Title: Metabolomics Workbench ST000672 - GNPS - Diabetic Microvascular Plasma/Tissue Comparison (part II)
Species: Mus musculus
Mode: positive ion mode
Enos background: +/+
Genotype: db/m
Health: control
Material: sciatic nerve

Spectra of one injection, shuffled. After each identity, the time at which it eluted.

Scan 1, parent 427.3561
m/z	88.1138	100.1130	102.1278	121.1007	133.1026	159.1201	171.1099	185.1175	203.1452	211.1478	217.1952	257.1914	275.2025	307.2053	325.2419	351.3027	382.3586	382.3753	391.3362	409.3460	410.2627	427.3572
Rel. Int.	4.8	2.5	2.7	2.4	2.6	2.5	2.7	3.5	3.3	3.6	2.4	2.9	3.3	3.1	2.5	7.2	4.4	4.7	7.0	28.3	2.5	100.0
ann	-	-	-	C9H13+	C10H13+	-	-	-	-	C16H19+	C16H25+	C18H25O+	C18H27O2+	-	-	-	C28H46+•	-	C29H43+ (2 H2O lost)	C29H45O+ (H2O lost)	-	precursor
Call: The ion is C29H47O2+. Observed at 256 s.
Structure candidates for C29H46O2 [M+H]+, most likely first: CC(C)=CCCC(C)C1CCC2C3CC=C4C(C)(C)C(O)CCC4(C)C3CC(=O)C12C 8% | CC(C)=C(C)CCC(C)C1CCC2C3CC(C)=C4CC(O)CCC4(C)C3CC(=O)C12C 6% | none of these 86%

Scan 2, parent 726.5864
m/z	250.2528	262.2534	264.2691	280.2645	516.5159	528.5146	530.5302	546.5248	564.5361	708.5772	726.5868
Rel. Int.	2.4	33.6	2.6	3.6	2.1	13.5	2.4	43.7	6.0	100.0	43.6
ann	-	C18H32N+	-	-	-	C36H66NO+	-	C36H68NO2+	C36H70NO3+	C42H78NO7+ (H2O lost)	precursor
Call: Likely formula C42H79NO8 ([M+H]+, ion C42H80NO8+). Class: Sphingolipids. Observed at 378 s.

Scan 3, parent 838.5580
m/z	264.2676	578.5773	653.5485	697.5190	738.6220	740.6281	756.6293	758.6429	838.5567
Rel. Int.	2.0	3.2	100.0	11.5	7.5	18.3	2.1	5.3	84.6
ann	-	-	-	C40H74O7P+	-	-	-	-	precursor
Call: phosphatidylserine; PS 40:5; C46H80NO10P; [M+H]+. Observed at 362 s.

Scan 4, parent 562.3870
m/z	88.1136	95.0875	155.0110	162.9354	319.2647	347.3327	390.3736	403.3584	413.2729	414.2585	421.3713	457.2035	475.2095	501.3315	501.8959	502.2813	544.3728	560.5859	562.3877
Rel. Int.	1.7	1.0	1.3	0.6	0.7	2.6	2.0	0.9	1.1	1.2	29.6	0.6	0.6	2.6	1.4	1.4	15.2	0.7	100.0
ann	-	-	C3H8O5P+	-	-	C24H43O+	C26H48NO+	-	-	-	C27H49O3+	-	-	C27H50O6P+ (C2H7NO lost)	-	-	-	-	precursor
Call: Fragments are those of a lysophosphatidylethanolamine. Mass fits LPE 24:2, C29H56NO7P, as [M+H]+. Observed at 223 s.

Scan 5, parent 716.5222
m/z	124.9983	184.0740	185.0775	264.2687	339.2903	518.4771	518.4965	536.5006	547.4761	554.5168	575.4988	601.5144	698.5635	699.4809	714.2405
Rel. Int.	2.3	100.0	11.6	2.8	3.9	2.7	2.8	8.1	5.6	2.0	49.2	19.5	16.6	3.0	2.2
ann	-	C5H15NO4P+	-	-	-	-	-	-	-	-	-	-	-	-	-
Call: The ion is C39H75NO8P+. Class: Glycerophospholipids. Observed at 343 s.

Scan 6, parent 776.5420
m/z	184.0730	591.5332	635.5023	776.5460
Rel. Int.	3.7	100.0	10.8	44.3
ann	-	C38H71O4+	C35H72O7P+	precursor
Call: Level 3: PS 35:1 | C41H78NO10P | [M+H]+. Sum composition; the individual chains are not resolved. Observed at 361 s.

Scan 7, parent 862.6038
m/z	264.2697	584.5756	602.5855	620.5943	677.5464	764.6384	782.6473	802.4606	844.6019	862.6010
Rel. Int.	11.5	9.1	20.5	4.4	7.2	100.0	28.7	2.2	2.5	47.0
ann	C18H34N+	C40H74NO+	C40H76NO2+	-	-	C46H86NO7+ (H2O4S lost)	C46H88NO8+ (SO3 lost)	-	-	precursor
Call: Lipid SHexCer 40:2;O2 (C46H87NO11S, [M+H]+); chains and positions are not fixed. Observed at 367 s.

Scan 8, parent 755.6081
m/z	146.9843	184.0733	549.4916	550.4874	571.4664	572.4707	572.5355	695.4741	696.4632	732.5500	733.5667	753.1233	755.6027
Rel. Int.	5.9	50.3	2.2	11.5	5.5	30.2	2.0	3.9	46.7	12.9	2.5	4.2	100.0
ann	C4H4O4P+	C5H15NO4P+	-	-	-	-	-	-	-	-	-	-	precursor
Call: Likely formula C43H83N2O6P ([M+H]+, ion C43H84N2O6P+). Class: Sphingolipids. Observed at 373 s.

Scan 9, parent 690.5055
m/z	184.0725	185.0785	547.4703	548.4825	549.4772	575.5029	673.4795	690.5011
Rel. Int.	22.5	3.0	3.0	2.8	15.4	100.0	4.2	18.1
ann	C5H15NO4P+	-	-	-	-	-	C37H70O8P+ (NH3 lost)	precursor
Call: The ion is C37H73NO8P+. Class: Glycerophospholipids. Observed at 343 s.

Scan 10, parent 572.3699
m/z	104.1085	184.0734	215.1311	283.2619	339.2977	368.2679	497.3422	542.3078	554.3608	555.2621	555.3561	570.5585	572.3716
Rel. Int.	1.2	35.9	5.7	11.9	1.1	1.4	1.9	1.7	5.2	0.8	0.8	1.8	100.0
ann	-	C5H15NO4P+	C14H17NO+•	C18H35O2+	-	-	C28H50O5P+ (C2H5NO2 lost)	-	C30H53NO6P+ (H2O lost)	-	-	-	precursor
Call: Level 3: LPC 22:4 | C30H54NO7P | [M+H]+. Observed at 101 s.

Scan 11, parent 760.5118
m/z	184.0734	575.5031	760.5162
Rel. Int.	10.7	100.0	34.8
ann	C5H15NO4P+	C37H67O4+	precursor
Call: Lipid PS 34:2 (C40H74NO10P, [M+H]+); chains and positions are not fixed. Observed at 307 s.

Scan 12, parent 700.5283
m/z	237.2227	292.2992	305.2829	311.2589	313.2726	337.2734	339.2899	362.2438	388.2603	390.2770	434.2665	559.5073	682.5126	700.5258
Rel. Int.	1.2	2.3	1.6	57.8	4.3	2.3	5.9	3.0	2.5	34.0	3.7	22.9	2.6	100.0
ann	-	-	-	C19H35O3+	C19H37O3+	-	C21H39O3+	C18H37NO4P+	C20H39NO4P+	C20H41NO4P+	C21H41NO6P+	C37H67O3+	-	precursor
Call: Likely formula C39H74NO7P ([M+H]+, ion C39H75NO7P+). Class: Glycerophospholipids. Observed at 393 s.

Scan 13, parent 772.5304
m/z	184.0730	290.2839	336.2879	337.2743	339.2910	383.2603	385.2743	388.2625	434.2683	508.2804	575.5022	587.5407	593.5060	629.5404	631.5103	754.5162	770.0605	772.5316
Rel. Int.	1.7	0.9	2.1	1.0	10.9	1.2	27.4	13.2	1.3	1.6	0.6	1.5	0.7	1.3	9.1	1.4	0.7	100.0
ann	C5H15NO4P+	-	-	-	C21H39O3+	C25H35O3+	-	-	-	C27H43NO6P+	-	C39H71O3+	-	-	C43H67O3+	C45H73NO6P+ (H2O lost)	-	precursor
Call: The ion is C45H75NO7P+. Class: Glycerophospholipids. Observed at 376 s.

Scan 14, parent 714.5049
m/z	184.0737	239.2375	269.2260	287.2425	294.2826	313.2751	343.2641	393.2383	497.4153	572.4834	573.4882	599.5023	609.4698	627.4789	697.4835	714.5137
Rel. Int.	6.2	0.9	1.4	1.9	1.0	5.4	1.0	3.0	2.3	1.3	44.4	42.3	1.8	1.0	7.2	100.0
ann	C5H15NO4P+	-	-	-	-	C19H37O3+	-	C19H38O6P+	C30H58O3P+	-	C37H65O4+	-	-	-	C39H70O8P+ (NH3 lost)	precursor
Call: The ion is C39H73NO8P+. Class: Glycerophospholipids. Observed at 343 s.

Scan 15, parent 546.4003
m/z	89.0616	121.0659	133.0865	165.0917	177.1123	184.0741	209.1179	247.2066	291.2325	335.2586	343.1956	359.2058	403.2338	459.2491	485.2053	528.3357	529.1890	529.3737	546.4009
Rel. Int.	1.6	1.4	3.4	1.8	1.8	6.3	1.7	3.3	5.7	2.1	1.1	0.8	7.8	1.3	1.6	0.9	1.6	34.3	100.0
ann	-	-	-	C10H13O2+	-	C9H12O4+•	C12H17O3+	C17H27O+	C19H31O2+	-	-	-	C20H35O8+	-	-	-	-	C29H53O8+ (NH3 lost)	precursor
Call: Likely formula C29H52O8 ([M+NH4]+, ion C29H56NO8+). Observed at 83 s.
Structure candidates for C29H52O8 [M+NH4]+, most likely first: CCCCCCC(C)(C)c1ccc(OCCOCCOCCOCCOCCOCCOCCO)cc1 31% | CCCCCCCCCc1ccc(OCCOCCOCCOCCOCCOCCOCCO)cc1 15% | CCC(C)CCC(CC)c1ccc(OCCOCCOCCOCCOCCOCCOCCO)cc1 5% | CC(C)CCCCCCc1ccc(OCCOCCOCCOCCOCCOCCOCCO)cc1 4% | none of these 45%

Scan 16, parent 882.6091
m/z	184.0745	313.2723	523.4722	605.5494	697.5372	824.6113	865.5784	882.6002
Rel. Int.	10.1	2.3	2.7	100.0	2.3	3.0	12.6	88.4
ann	-	-	-	C39H73O4+	-	-	C45H86O13P+ (NH3 lost)	precursor
Call: Fragments are those of a phosphatidylinositol. Mass fits PI 36:1, C45H85O13P, as [M+NH4]+. Observed at 367 s.

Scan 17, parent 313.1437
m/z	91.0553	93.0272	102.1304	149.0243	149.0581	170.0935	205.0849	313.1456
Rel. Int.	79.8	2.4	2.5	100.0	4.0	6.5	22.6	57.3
ann	C7H7+	-	-	C8H5O3+	-	-	C12H13O3+	precursor
Call: The ion is C19H21O4+. Class: Benzene and substituted derivatives. Observed at 162 s.

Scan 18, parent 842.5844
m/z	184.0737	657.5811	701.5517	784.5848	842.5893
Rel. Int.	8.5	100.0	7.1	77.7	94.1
ann	C5H15NO4P+	C43H77O4+	C40H78O7P+	C44H83NO8P+ (C2H2O2 lost)	precursor
Call: Lipid PS 40:3 (C46H84NO10P, [M+H]+); chains and positions are not fixed. Observed at 392 s.

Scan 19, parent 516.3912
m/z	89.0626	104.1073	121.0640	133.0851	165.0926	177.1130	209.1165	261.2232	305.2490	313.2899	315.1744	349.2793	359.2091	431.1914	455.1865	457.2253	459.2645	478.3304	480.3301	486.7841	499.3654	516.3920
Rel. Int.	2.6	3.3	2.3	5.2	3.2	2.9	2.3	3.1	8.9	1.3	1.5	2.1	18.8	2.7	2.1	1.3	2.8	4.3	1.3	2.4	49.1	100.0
ann	-	-	C8H9O+	-	-	-	C12H17O3+	C18H29O+	-	-	-	-	C18H31O7+	-	-	-	-	-	-	-	C28H51O7+ (NH3 lost)	precursor
Call: Likely formula C28H50O7 ([M+NH4]+, ion C28H54NO7+). Class: Benzene and substituted derivatives. Observed at 99 s.
Structure candidates for C28H50O7 [M+NH4]+, most likely first: CCCCCCCCCCc1ccc(OCCOCCOCCOCCOCCOCCO)cc1 8% | CCCCCCCC(C)(C)c1ccc(OCCOCCOCCOCCOCCOCCO)cc1 (in silico) 3% | none of these 89%

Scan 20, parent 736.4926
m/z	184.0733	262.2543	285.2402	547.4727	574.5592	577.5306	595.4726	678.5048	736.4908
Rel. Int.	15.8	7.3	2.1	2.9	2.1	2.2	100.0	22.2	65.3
ann	C5H15NO4P+	C18H32N+	-	-	-	-	C39H63O4+	-	precursor
Call: The ion is C41H71NO8P+. Class: Glycerophospholipids. Observed at 335 s.

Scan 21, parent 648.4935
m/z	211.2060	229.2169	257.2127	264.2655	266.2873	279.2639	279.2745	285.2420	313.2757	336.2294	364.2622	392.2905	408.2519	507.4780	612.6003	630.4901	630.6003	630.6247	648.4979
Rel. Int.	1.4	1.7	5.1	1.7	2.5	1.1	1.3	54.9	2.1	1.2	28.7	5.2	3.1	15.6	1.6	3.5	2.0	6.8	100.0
ann	-	-	C15H29O3+	-	-	-	-	C17H33O3+	-	-	C18H39NO4P+	C20H43NO4P+	C19H39NO6P+	C33H63O3+	-	C35H69NO6P+ (H2O lost)	-	-	precursor
Call: Likely formula C35H70NO7P ([M+H]+, ion C35H71NO7P+). Class: Glycerophospholipids. Observed at 388 s.

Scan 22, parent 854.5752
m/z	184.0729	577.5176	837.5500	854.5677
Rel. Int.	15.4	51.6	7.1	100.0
ann	C5H15NO4P+	C37H69O4+	C43H82O13P+ (NH3 lost)	precursor
Call: Formula only (level 4): ion C43H85NO13P+; adduct uncertain. Observed at 336 s.

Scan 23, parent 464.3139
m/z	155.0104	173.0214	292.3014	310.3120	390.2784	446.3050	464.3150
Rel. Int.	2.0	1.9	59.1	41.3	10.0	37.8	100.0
ann	-	-	C20H38N+	C20H40NO+	C20H41NO4P+ (C3H6O2 lost)	C23H45NO5P+ (H2O lost)	precursor
Call: The ion is C23H47NO6P+. Class: Glycerophospholipids. Observed at 124 s.

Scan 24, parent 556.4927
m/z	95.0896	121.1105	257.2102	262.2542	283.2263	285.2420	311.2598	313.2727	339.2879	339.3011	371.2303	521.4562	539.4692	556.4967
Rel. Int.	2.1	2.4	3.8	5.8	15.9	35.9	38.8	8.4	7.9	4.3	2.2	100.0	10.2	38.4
ann	-	-	-	C18H32N+	C17H31O3+	C17H33O3+	C19H35O3+	C19H37O3+	C21H39O3+	-	-	C33H61O4+ (H2O + NH3 lost)	C33H63O5+ (NH3 lost)	precursor
Call: Fragments are those of a diacylglycerol. Mass fits DG 30:1, C33H62O5, as [M+NH4]+. Observed at 411 s.
